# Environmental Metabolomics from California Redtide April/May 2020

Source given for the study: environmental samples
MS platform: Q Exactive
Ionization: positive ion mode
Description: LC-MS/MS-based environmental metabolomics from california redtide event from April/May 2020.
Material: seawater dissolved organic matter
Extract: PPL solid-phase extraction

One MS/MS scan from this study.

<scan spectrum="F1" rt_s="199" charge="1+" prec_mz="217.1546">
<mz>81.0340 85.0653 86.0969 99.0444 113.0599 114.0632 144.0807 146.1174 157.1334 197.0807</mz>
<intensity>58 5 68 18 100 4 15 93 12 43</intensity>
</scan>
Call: Ion C10H21N2O3+, likely [M+H]+ of C10H20N2O3; structure open.
Peak formulas, by exact mass: 81.0340 C5H5O+ | 85.0653 C5H9O+ | 86.0969 C5H12N+ | 99.0444 C5H7O2+ | 113.0599 C6H9O2+ | 146.1174 C7H16NO2+ (C3H5NO lost) | 157.1334 C8H17N2O+ (C2H4O2 lost)
